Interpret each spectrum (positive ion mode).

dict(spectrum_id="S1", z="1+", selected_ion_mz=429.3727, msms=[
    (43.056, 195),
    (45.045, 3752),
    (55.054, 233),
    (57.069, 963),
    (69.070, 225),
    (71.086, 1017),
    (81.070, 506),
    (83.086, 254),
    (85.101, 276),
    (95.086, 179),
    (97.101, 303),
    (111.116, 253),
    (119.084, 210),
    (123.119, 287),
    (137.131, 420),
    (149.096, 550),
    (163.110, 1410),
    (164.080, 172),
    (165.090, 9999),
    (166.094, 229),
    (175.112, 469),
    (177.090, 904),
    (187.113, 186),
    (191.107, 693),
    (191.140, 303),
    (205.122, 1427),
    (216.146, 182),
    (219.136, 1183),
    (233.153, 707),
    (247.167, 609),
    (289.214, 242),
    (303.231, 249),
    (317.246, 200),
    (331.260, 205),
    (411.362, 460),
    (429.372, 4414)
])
Ion formula C29H49O2+; adduct and structure open. tR 0.9 min.
Possible structures (probability): 0.12 Cc1c(C)c2c(c(C)c1O)C=CC(C)(CCCC(C)CCCC(C)CCCC(C)C)O2 as [M+H]+ | 0.09 Tocopherylquinone, CC1=C(C)C(=O)C(CCC(C)(O)CCCC(C)CCCC(C)CCCC(C)C)=C(C)C1=O as [M+H-H2O]+ | 0.04 Cc1c(C)c2c(c(C)c1O)CCC(C)(CCCC(C)CCCC(C)CCCC(C)(C)O)O2 as [M+H-H2O]+ | 0.03 13-hydroxy-alpha-tocopherol, Cc1c(C)c2c(c(C)c1O)CCC(C)(CCCC(C)CCCC(C)CCCC(C)CO)O2 as [M+H-H2O]+ | 0.72 none of these
Peak formulas, by exact mass: 57.069 C4H9+ | 71.086 C5H11+ | 81.070 C6H9+ | 149.096 C10H13O+ | 165.090 C10H13O2+ | 175.112 C12H15O+ | 177.090 C11H13O2+ | 191.107 C12H15O2+ | 205.122 C13H17O2+ | 233.153 C15H21O2+ | 247.167 C16H23O2+ | 411.362 C29H47O+ | 429.372 C29H49O2+ (precursor)

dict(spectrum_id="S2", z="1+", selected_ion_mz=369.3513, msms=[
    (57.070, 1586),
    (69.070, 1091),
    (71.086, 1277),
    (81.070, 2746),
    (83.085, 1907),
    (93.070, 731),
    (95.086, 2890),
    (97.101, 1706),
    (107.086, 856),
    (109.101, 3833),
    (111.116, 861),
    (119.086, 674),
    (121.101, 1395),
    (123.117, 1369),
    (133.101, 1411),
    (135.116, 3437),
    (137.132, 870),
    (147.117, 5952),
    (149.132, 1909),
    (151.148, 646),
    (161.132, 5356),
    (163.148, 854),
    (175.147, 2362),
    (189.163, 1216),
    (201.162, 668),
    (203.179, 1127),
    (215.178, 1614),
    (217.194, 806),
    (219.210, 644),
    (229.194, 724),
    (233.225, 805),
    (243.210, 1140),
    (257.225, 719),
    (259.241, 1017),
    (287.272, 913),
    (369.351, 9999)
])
Ion formula C27H45+; adduct and structure open. Class: Steroids and steroid derivatives. tR 0.9 min.
Peak formulas, by exact mass: 57.070 C4H9+ | 69.070 C5H9+ | 71.086 C5H11+ | 81.070 C6H9+ | 83.085 C6H11+ | 93.070 C7H9+ | 95.086 C7H11+ | 97.101 C7H13+ | 107.086 C8H11+ | 109.101 C8H13+ | 111.116 C8H15+ | 119.086 C9H11+ | 121.101 C9H13+ | 123.117 C9H15+ | 133.101 C10H13+ | 135.116 C10H15+ | 137.132 C10H17+ | 147.117 C11H15+ | 149.132 C11H17+ | 151.148 C11H19+ | 161.132 C12H17+ | 163.148 C12H19+ | 175.147 C13H19+ | 189.163 C14H21+ | 201.162 C15H21+ | 203.179 C15H23+ | 215.178 C16H23+ | 217.194 C16H25+ | 219.210 C16H27+ | 229.194 C17H25+ | 233.225 C17H29+ | 243.210 C18H27+ | 257.225 C19H29+ | 259.241 C19H31+ | 287.272 C21H35+ | 369.351 C27H45+ (precursor)

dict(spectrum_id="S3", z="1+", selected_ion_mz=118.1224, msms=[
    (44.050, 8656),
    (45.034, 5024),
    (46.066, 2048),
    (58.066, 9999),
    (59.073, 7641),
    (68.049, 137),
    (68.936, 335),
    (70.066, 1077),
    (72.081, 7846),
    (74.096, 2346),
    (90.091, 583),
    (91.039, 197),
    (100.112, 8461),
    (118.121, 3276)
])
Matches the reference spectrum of N,N-Diethylethanolamine. Formula C6H15NO, ion [M+H]+, structure CCN(CC)CCO. (Organonitrogen compounds). tR 1.3 min.
Peak formulas, by exact mass: 44.050 C2H6N+ | 45.034 C2H5O+ | 46.066 C2H8N+ | 58.066 C3H8N+ | 72.081 C4H10N+ | 74.096 C4H12N+ | 100.112 C6H14N+ | 118.121 C6H16NO+ (precursor)

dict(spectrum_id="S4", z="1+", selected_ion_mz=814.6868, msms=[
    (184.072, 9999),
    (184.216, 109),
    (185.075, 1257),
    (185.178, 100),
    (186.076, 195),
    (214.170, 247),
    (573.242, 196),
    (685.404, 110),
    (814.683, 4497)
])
Unassigned. tR 1.6 min.

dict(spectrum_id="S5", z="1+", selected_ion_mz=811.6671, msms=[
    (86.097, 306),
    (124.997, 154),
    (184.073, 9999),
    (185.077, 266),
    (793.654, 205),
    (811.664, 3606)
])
[M+H]+ of SM 42:3;O2, C47H91N2O6P (rule-based lipid annotation). tR 1.2 min.
Peak formulas, by exact mass: 184.073 C5H15NO4P+ | 811.664 C47H92N2O6P+ (precursor)

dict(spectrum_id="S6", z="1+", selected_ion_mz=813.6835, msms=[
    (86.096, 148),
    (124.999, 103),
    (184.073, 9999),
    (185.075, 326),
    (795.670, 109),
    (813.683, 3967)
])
sphingomyelin; SM 42:2;O2; C47H93N2O6P; [M+H]+. Sum composition; the individual chains are not resolved. tR 1.1 min.
Peak formulas, by exact mass: 184.073 C5H15NO4P+ | 813.683 C47H94N2O6P+ (precursor)

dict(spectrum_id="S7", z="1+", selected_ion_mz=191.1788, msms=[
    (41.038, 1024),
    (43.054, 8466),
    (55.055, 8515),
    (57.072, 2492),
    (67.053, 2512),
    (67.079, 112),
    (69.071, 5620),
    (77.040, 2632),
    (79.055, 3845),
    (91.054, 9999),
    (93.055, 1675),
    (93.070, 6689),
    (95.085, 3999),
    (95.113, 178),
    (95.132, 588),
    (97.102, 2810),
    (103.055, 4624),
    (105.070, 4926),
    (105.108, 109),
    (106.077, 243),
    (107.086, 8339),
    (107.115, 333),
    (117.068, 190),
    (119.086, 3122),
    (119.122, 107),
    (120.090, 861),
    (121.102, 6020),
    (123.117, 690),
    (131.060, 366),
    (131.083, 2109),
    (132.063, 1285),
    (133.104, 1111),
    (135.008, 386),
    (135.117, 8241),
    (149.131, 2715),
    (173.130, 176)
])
Ion formula C14H23+; adduct and structure open. Possibly formed in the source. tR 1.0 min.
Peak formulas, by exact mass: 41.038 C3H5+ | 43.054 C3H7+ | 55.055 C4H7+ | 79.055 C6H7+ | 91.054 C7H7+ | 93.070 C7H9+ | 95.085 C7H11+ | 97.102 C7H13+ | 105.070 C8H9+ | 107.086 C8H11+ | 119.086 C9H11+ | 121.102 C9H13+ | 123.117 C9H15+ | 135.117 C10H15+

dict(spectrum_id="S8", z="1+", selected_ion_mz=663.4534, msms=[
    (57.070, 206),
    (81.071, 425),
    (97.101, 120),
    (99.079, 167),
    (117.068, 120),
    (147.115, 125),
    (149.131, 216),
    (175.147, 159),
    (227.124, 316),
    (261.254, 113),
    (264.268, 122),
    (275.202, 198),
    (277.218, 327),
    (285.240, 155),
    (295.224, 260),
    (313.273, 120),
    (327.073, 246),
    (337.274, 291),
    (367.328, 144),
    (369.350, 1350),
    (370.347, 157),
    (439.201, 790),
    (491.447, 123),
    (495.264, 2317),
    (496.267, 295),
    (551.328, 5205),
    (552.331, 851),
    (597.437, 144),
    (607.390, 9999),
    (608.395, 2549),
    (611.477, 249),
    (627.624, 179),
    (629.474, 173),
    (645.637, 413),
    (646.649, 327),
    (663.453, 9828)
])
Tentative: Tris(2,4-di-tert-butylphenyl)phosphate (C42H63O4P, [M+H]+), O(c1ccc(C(C)(C)C)cc1C(C)(C)C)P(=O)(Oc1ccc(C(C)(C)C)cc1C(C)(C)C)Oc1ccc(C(C)(C)C)cc1C(C)(C)C, or a close isomer. tR 0.9 min.
Peak formulas, by exact mass: 439.201 C26H32O4P+ | 495.264 C30H40O4P+ | 551.328 C34H48O4P+ | 607.390 C38H56O4P+ | 663.453 C42H64O4P+ (precursor)

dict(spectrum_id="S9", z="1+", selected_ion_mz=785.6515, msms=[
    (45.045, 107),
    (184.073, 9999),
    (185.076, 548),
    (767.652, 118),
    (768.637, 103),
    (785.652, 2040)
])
sphingomyelin; SM 40:2;O2; C45H89N2O6P; [M+H]+. tR 1.2 min.
Peak formulas, by exact mass: 184.073 C5H15NO4P+ | 785.652 C45H90N2O6P+ (precursor)

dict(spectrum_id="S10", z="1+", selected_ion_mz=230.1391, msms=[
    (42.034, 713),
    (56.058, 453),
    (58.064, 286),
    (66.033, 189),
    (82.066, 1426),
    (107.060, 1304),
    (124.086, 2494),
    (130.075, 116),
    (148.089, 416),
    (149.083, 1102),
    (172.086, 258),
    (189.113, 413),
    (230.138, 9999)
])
Ion formula C12H16N5+; adduct and structure open. Class: Diazines. tR 1.5 min.
Peak formulas, by exact mass: 42.034 C2H4N+ | 58.064 C3H8N+ | 66.033 C4H4N+ | 82.066 C5H8N+ | 107.060 C6H7N2+ | 124.086 C6H10N3+ | 172.086 C10H10N3+ | 189.113 C10H13N4+ | 230.138 C12H16N5+ (precursor)

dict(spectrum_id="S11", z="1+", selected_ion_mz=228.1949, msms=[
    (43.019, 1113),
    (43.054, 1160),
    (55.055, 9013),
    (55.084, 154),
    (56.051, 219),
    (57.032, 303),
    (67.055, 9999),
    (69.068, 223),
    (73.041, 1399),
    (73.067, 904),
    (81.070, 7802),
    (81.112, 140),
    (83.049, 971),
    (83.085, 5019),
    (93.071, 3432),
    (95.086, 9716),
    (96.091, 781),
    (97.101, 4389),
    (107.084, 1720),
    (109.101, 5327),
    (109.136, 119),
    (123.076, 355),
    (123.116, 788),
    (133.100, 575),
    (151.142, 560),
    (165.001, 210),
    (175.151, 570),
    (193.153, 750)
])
Ion formula C13H26NO2+; adduct and structure open. tR 1.0 min.
Peak formulas, by exact mass: 43.054 C3H7+ | 55.055 C4H7+ | 67.055 C5H7+ | 81.070 C6H9+ | 83.049 C5H7O+ | 83.085 C6H11+ | 95.086 C7H11+ | 97.101 C7H13+ | 107.084 C8H11+ | 109.101 C8H13+ | 123.116 C9H15+ | 133.100 C10H13+

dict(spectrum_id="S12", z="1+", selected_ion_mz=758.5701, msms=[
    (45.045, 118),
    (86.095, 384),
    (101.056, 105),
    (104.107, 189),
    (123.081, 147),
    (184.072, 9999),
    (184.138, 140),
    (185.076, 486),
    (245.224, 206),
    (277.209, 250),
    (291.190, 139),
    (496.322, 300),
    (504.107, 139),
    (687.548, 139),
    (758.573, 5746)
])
Fragments are those of a phosphatidylcholine. Mass fits PC 34:2, C42H80NO8P, as [M+H]+. tR 1.6 min.
Peak formulas, by exact mass: 184.072 C5H15NO4P+ | 758.573 C42H81NO8P+ (precursor)

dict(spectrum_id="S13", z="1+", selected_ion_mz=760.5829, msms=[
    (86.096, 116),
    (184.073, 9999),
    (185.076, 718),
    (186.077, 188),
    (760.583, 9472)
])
C42H83NO8P+; most likely C42H82NO8P as [M+H]+. No structure assigned. Class: Glycerophospholipids. tR 1.1 min.
Peak formulas, by exact mass: 184.073 C5H15NO4P+ | 760.583 C42H83NO8P+ (precursor)

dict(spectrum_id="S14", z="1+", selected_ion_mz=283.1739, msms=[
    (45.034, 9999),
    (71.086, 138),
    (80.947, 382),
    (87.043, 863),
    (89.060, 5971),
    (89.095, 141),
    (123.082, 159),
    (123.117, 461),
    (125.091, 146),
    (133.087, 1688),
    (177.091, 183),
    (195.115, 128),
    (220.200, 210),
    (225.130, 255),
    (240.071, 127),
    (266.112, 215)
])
[M+H]+ of C12H26O7: Hexaethylene glycol, OCCOCCOCCOCCOCCOCCO. Class: Organooxygen compounds. tR 0.8 min.
Possible structures for C12H26O7 [M+H]+ (probability): 0.95 Hexaethylene glycol, OCCOCCOCCOCCOCCOCCO | 0.05 none of these
Peak formulas, by exact mass: 45.034 C2H5O+ | 89.060 C4H9O2+ from *CCOCCO | 123.117 C9H15+ | 133.087 C6H13O3+ from *CCOCCOCCO

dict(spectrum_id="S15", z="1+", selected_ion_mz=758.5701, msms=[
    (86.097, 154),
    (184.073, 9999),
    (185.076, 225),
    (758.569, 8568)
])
C42H81NO8P+; most likely C42H80NO8P as [M+H]+. No structure assigned. tR 1.1 min.
Peak formulas, by exact mass: 184.073 C5H15NO4P+ | 758.569 C42H81NO8P+ (precursor)

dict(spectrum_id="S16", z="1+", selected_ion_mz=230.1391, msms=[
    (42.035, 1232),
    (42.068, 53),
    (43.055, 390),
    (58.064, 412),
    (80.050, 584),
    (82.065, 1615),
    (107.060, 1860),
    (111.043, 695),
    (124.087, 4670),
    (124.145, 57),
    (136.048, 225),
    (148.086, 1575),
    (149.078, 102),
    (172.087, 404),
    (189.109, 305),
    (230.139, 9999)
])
Ion formula C12H16N5+; adduct and structure open. Class: Diazines. tR 0.8 min.
Peak formulas, by exact mass: 42.035 C2H4N+ | 80.050 C5H6N+ | 82.065 C5H8N+ | 107.060 C6H7N2+ | 124.087 C6H10N3+ | 172.087 C10H10N3+ | 230.139 C12H16N5+ (precursor)

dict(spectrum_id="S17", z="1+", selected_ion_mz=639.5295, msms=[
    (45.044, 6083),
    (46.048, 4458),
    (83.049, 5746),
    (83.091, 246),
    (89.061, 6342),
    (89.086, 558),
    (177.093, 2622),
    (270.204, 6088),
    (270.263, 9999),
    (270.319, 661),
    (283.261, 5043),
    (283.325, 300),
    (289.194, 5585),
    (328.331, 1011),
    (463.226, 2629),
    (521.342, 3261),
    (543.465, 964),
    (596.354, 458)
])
Unknown. tR 1.5 min.

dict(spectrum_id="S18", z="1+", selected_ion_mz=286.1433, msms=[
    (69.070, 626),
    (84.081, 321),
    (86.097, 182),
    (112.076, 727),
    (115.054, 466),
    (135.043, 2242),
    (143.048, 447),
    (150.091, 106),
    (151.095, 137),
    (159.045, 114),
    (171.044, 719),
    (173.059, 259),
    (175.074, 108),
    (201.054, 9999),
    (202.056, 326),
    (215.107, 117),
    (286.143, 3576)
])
Putatively Piperine (C17H19NO3, [M+H]+): O=C(C=CC=Cc1ccc2c(c1)OCO2)N1CCCCC1. Compound class: Alkaloids and derivatives. tR 1.0 min.
Peak formulas, by exact mass: 69.070 C5H9+ | 84.081 C5H10N+ tetrahydropyridinium (piperidine type) | 86.097 C5H12N+ from *N1CCCCC1 | 112.076 C6H10NO+ from *C(=O)N1CCCCC1 | 115.054 C9H7+ | 135.043 C8H7O2+ | 143.048 C10H7O+ | 150.091 C9H12NO+ | 171.044 C11H7O2+ | 173.059 C11H9O2+ from *C=CC=Cc1ccc2c(c1)OCO2 | 201.054 C12H9O3+ from *C(=O)C=CC=Cc1ccc2c(c1)OCO2 | 286.143 C17H20NO3+ (precursor)

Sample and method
Species: Homo sapiens
Instrument: 6545 Q-TOF LC/MS
Study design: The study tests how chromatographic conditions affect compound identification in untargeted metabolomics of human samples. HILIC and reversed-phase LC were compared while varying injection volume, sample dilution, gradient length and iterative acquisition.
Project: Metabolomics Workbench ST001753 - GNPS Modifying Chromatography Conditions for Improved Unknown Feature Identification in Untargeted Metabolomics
Keywords: GNPS
